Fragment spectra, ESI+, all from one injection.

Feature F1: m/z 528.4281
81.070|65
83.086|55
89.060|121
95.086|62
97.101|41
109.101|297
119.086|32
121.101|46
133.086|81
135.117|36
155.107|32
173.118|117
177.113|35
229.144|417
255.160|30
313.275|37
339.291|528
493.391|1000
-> Ion C30H58NO6+, likely [M+NH4]+ of C30H54O6; structure open. Likely class: Glycerolipids. Confidence 0.98. Retention 3.5 min. CE 35.
Peak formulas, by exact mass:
493.391 C30H53O5+ loss of H2O + NH3
339.291 C21H39O3+
229.144 C12H21O4+
173.118 C9H17O3+
109.101 C8H13+
97.101 C7H13+
95.086 C7H11+
83.086 C6H11+
81.070 C6H9+

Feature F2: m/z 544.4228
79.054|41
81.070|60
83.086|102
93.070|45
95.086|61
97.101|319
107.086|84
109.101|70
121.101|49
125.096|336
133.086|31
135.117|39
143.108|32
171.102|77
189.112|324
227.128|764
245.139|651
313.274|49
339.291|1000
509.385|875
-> Composition C30H58NO7+; not identified further. Likely class: Glycerolipids. Confidence 1.00. Retention 3.1 min. CE 35.
Peak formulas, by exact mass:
509.385 C30H53O6+ loss of H2O + NH3
339.291 C21H39O3+
313.274 C19H37O3+
245.139 C12H21O5+
227.128 C12H19O4+
189.112 C9H17O4+
171.102 C9H15O3+
125.096 C8H13O+
109.101 C8H13+
107.086 C8H11+
97.101 C7H13+
95.086 C7H11+
93.070 C7H9+
83.086 C6H11+
81.070 C6H9+
79.054 C6H7+

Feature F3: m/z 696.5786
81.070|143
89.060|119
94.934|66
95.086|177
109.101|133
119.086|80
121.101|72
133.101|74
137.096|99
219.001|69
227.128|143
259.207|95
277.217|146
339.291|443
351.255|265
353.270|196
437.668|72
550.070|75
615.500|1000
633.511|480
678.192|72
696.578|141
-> Tentative composition C41H78NO7+. Confidence 0.90. Retention 4.1 min. CE 35.
Peak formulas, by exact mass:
696.578 C41H78NO7+ precursor
633.511 C39H69O6+ loss of C2H9NO
615.500 C39H67O5+ loss of C2H11NO2
353.270 C21H37O4+
351.255 C21H35O4+
339.291 C21H39O3+
277.217 C18H29O2+
259.207 C18H27O+
227.128 C12H19O4+
137.096 C9H13O+
133.101 C10H13+
119.086 C9H11+
109.101 C8H13+
95.086 C7H11+
81.070 C6H9+

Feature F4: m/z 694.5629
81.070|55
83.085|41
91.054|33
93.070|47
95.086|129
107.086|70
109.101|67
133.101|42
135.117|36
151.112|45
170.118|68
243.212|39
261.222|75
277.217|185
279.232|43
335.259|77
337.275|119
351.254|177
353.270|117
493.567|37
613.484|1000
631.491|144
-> Tentative composition C41H76NO7+. Confidence 0.62. Retention 3.1 min. CE 35.
Peak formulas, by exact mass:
613.484 C39H65O5+ loss of C2H11NO2
353.270 C21H37O4+
351.254 C21H35O4+
337.275 C21H37O3+
335.259 C21H35O3+
279.232 C18H31O2+
277.217 C18H29O2+
261.222 C18H29O+
170.118 C9H16NO2+
151.112 C10H15O+
133.101 C10H13+
109.101 C8H13+
107.086 C8H11+
95.086 C7H11+
93.070 C7H9+
83.085 C6H11+
81.070 C6H9+

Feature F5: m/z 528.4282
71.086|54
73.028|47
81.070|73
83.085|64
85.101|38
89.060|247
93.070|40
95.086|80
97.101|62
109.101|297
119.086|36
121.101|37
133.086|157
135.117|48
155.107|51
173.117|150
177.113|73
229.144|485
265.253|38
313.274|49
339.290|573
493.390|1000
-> Ion C30H58NO6+, likely [M+NH4]+ of C30H54O6; structure open. Likely class: Glycerolipids. Confidence 0.96. Retention 3.6 min. CE 35.
Peak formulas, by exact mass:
493.390 C30H53O5+ loss of H2O + NH3
339.290 C21H39O3+
313.274 C19H37O3+
229.144 C12H21O4+
173.117 C9H17O3+
155.107 C9H15O2+
109.101 C8H13+
97.101 C7H13+
95.086 C7H11+
93.070 C7H9+
83.085 C6H11+
81.070 C6H9+
73.028 C3H5O2+
71.086 C5H11+

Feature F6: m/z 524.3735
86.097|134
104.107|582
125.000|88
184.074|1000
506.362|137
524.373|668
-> Lipid: LPC 18:0 (C26H54NO7P, [M+H]+). Retention 2.9 min. CE 35.
Peak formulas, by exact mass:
524.373 C26H55NO7P+ precursor
506.362 C26H53NO6P+ loss of H2O
184.074 C5H15NO4P+
125.000 C2H6O4P+
104.107 C5H14NO+
86.097 C5H12N+

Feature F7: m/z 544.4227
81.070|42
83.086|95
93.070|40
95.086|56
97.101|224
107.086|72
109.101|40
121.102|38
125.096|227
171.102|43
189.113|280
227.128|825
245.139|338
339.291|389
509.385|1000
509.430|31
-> Composition C30H58NO7+; not identified further. Likely class: Glycerolipids. Confidence 1.00. Retention 3.3 min. CE 35.
Peak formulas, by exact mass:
509.385 C30H53O6+ loss of H2O + NH3
339.291 C21H39O3+
245.139 C12H21O5+
227.128 C12H19O4+
189.113 C9H17O4+
171.102 C9H15O3+
125.096 C8H13O+
107.086 C8H11+
97.101 C7H13+
95.086 C7H11+
83.086 C6H11+
81.070 C6H9+

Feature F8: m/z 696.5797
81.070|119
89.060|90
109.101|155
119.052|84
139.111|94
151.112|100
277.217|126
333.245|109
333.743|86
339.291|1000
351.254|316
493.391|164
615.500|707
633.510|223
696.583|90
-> Ion C41H78NO7+, likely [M+NH4]+ of C41H74O7; structure open. Confidence 0.80. Retention 4.2 min. CE 35.
Peak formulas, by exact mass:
696.583 C41H78NO7+ precursor
633.510 C39H69O6+ loss of C2H9NO
615.500 C39H67O5+ loss of C2H11NO2
493.391 C30H53O5+
351.254 C21H35O4+
339.291 C21H39O3+
333.245 C24H31N+•
277.217 C18H29O2+
151.112 C10H15O+
109.101 C8H13+
81.070 C6H9+

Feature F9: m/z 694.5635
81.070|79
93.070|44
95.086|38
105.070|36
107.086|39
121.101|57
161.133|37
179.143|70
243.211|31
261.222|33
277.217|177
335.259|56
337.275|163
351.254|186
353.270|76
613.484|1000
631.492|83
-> Tentative composition C41H76NO7+. Confidence 0.62. Retention 3.0 min. CE 35.
Peak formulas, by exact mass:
631.492 C39H67O6+ loss of C2H9NO
613.484 C39H65O5+ loss of C2H11NO2
353.270 C21H37O4+
351.254 C21H35O4+
337.275 C21H37O3+
335.259 C21H35O3+
277.217 C18H29O2+
179.143 C12H19O+
93.070 C7H9+
81.070 C6H9+

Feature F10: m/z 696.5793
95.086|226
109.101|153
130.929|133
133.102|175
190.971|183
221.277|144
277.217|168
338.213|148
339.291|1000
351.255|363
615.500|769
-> Tentative composition C41H78NO7+. Confidence 0.80. Retention 4.3 min. CE 35.
Peak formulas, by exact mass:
615.500 C39H67O5+ loss of C2H11NO2
351.255 C21H35O4+
339.291 C21H39O3+
338.213 C22H28NO2+
277.217 C18H29O2+
133.102 C10H13+
109.101 C8H13+
95.086 C7H11+

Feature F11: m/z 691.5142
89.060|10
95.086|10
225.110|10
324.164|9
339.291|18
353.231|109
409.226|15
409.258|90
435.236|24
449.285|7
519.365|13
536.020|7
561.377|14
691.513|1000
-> Ion C39H72NaO8+, likely [M+Na]+ of C39H72O8; structure open. Confidence 0.91. Retention 3.4 min. CE 35.
Peak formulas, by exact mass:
691.513 C39H72NaO8+ precursor
561.377 C31H54NaO7+
519.365 C29H52NaO6+
435.236 C22H36NaO7+
225.110 C10H18NaO4+
95.086 C7H11+

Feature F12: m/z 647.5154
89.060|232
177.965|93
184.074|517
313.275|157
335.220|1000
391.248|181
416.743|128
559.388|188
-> sphingomyelin; SM 30:1;O2; C35H71N2O6P; [M+H]+. Retention 4.3 min. CE 35.
Peak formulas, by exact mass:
313.275 C19H37O3+
184.074 C5H15NO4P+

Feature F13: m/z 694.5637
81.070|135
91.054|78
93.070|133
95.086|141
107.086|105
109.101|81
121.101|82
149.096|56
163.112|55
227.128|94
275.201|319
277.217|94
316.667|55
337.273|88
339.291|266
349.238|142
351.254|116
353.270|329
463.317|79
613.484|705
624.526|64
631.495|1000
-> Level 4: C41H75NO7 | [M+H]+. Retention 3.7 min. CE 35.
Peak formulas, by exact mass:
631.495 C39H67O6+ loss of C2H9NO
613.484 C39H65O5+ loss of C2H11NO2
353.270 C21H37O4+
351.254 C21H35O4+
349.238 C21H33O4+
339.291 C21H39O3+
337.273 C21H37O3+
277.217 C18H29O2+
275.201 C18H27O2+
227.128 C12H19O4+
163.112 C11H15O+
149.096 C10H13O+
109.101 C8H13+
107.086 C8H11+
95.086 C7H11+
93.070 C7H9+
91.054 C7H7+
81.070 C6H9+

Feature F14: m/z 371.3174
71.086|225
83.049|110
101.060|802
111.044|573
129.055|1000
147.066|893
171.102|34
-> [M+H]+ of Di(2-ethylhexyl) adipate (C22H42O4); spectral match. CCCCC(CC)COC(=O)CCCCC(=O)OCC(CC)CCCC. Compound class: Lipids and lipid-like molecules / Fatty Acyls. Retention 3.8 min. CE 35.
Peak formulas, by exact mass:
147.066 C6H11O4+
129.055 C6H9O3+
111.044 C6H7O2+
101.060 C5H9O2+
83.049 C5H7O+
71.086 C5H11+

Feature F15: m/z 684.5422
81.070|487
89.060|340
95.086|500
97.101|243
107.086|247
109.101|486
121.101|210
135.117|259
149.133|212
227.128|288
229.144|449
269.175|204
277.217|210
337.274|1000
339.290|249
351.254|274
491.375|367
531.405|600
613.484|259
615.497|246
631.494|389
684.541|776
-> Tentative composition C39H74NO8+. Confidence 0.65. Retention 2.9 min. CE 35.
Peak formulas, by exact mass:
684.541 C39H74NO8+ precursor
631.494 C39H67O6+ loss of 2 H2O + NH3
613.484 C39H65O5+ loss of H9NO3
351.254 C21H35O4+
339.290 C21H39O3+
337.274 C21H37O3+
277.217 C18H29O2+
269.175 C15H25O4+
229.144 C12H21O4+
227.128 C12H19O4+
149.133 C11H17+
109.101 C8H13+
107.086 C8H11+
97.101 C7H13+
95.086 C7H11+
81.070 C6H9+

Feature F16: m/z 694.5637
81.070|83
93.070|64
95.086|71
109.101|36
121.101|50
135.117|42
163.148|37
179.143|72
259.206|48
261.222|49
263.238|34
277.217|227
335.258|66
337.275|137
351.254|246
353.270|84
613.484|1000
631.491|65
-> Tentative composition C41H76NO7+. Confidence 0.62. Retention 3.0 min. CE 35.
Peak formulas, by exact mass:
631.491 C39H67O6+ loss of C2H9NO
613.484 C39H65O5+ loss of C2H11NO2
353.270 C21H37O4+
351.254 C21H35O4+
337.275 C21H37O3+
335.258 C21H35O3+
277.217 C18H29O2+
261.222 C18H29O+
259.206 C18H27O+
179.143 C12H19O+
95.086 C7H11+
93.070 C7H9+
81.070 C6H9+

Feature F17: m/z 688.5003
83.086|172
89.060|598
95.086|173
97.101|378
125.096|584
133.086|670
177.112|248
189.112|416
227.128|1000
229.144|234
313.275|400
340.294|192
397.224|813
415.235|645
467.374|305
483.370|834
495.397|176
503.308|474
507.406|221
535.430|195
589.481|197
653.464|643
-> Composition C37H70NO10+; not identified further. Likely class: Glycerolipids. Confidence 0.99. Retention 3.4 min. CE 35.
Peak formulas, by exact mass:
653.464 C37H65O9+ loss of H2O + NH3
507.406 C31H55O5+
503.308 C25H45NO9+•
483.370 C28H51O6+
467.374 C28H51O5+
415.235 C21H35O8+
313.275 C19H37O3+
229.144 C12H21O4+
227.128 C12H19O4+
189.112 C9H17O4+
125.096 C8H13O+
97.101 C7H13+
95.086 C7H11+
83.086 C6H11+

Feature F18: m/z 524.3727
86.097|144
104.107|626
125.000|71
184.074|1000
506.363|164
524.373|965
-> Fragments are those of a lysophosphatidylcholine. Mass fits LPC 18:0, C26H54NO7P, as [M+H]+. The spectrum gives chain length, not branching or attachment site. Retention 2.9 min. CE 35.
Peak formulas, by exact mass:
524.373 C26H55NO7P+ precursor
506.363 C26H53NO6P+ loss of H2O
184.074 C5H15NO4P+
125.000 C2H6O4P+
104.107 C5H14NO+
86.097 C5H12N+

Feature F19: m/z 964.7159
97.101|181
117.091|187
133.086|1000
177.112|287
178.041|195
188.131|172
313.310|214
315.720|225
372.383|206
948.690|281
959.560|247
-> Composition C48H102NO17+; not identified further. Likely class: Organooxygen compounds. Confidence 0.96. Retention 2.9 min. CE 35.
Peak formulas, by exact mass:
372.383 C23H50NO2+
313.310 C20H41O2+
177.112 C8H17O4+
133.086 C6H13O3+
117.091 C6H13O2+
97.101 C7H13+

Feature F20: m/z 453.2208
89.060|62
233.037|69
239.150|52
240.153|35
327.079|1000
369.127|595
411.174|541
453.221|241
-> Composition C27H34O4P+; not identified further. Confidence 0.99. Retention 3.1 min. CE 35.
Peak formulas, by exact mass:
453.221 C27H34O4P+ precursor
411.174 C24H28O4P+ loss of C3H6
369.127 C21H22O4P+ loss of C6H12
327.079 C18H16O4P+
233.037 C12H10O3P+

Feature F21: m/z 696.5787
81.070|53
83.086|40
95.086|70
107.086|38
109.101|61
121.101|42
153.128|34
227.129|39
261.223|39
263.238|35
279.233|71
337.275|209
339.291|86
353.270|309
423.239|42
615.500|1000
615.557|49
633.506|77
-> Tentative composition C41H78NO7+. Confidence 0.77. Retention 3.5 min. CE 35.
Peak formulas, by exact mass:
615.557 C37H75O6+ loss of C4H3NO
615.500 C39H67O5+ loss of C2H11NO2
353.270 C21H37O4+
339.291 C21H39O3+
337.275 C21H37O3+
279.233 C18H31O2+
109.101 C8H13+
95.086 C7H11+
83.086 C6H11+
81.070 C6H9+

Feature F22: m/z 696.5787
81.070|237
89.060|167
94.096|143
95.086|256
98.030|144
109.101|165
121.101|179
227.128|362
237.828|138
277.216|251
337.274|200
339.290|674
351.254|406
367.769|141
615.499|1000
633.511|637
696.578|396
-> Ion C41H78NO7+, likely [M+NH4]+ of C41H74O7; structure open. Confidence 0.80. Retention 4.0 min. CE 35.
Peak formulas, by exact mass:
696.578 C41H78NO7+ precursor
633.511 C39H69O6+ loss of C2H9NO
615.499 C39H67O5+ loss of C2H11NO2
351.254 C21H35O4+
339.290 C21H39O3+
337.274 C21H37O3+
277.216 C18H29O2+
227.128 C12H19O4+
109.101 C8H13+
95.086 C7H11+
81.070 C6H9+

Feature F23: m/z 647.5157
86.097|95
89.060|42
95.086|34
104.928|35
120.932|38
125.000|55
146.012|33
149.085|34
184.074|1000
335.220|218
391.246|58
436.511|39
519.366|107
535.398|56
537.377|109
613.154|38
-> Ion C35H72N2O6P+, likely [M+H]+ of C35H71N2O6P; structure open. Likely class: Sphingolipids. Confidence 0.94. Retention 4.2 min. CE 35.
Peak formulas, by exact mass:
184.074 C5H15NO4P+
125.000 C2H6O4P+
86.097 C5H12N+

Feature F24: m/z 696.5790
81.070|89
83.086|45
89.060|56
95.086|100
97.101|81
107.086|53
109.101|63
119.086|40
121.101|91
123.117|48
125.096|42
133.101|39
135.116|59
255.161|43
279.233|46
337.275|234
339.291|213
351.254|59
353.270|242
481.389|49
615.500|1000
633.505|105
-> Ion C41H78NO7+, likely [M+NH4]+ of C41H74O7; structure open. Confidence 0.75. Retention 3.6 min. CE 35.
Peak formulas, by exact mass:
615.500 C39H67O5+ loss of C2H11NO2
481.389 C29H53O5+
353.270 C21H37O4+
351.254 C21H35O4+
339.291 C21H39O3+
337.275 C21H37O3+
279.233 C18H31O2+
125.096 C8H13O+
123.117 C9H15+
109.101 C8H13+
107.086 C8H11+
97.101 C7H13+
95.086 C7H11+
83.086 C6H11+
81.070 C6H9+

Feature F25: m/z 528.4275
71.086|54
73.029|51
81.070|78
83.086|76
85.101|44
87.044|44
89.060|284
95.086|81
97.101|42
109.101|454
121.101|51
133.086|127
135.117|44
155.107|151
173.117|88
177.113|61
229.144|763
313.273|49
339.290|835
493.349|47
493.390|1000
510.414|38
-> Composition C30H58NO6+; not identified further. Likely class: Glycerolipids. Confidence 1.00. Retention 3.4 min. CE 35.
Peak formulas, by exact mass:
493.390 C30H53O5+ loss of H2O + NH3
339.290 C21H39O3+
313.273 C19H37O3+
229.144 C12H21O4+
173.117 C9H17O3+
155.107 C9H15O2+
109.101 C8H13+
97.101 C7H13+
95.086 C7H11+
87.044 C4H7O2+
85.101 C6H13+
83.086 C6H11+
81.070 C6H9+
73.029 C3H5O2+
71.086 C5H11+

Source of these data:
Organism or sample type: Homo sapiens
Instrument: Obitrap ID-X Tribrid
Study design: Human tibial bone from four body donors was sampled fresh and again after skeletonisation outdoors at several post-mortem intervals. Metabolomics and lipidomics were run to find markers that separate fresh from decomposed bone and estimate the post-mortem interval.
Run details: time: 2-10 days (fresh, pre-placement); clinical group: deceased body donor; method: reversed-phase C18, positive ESI, lipidomics; decomposition stage: Fresh; material: tibial bone
Project: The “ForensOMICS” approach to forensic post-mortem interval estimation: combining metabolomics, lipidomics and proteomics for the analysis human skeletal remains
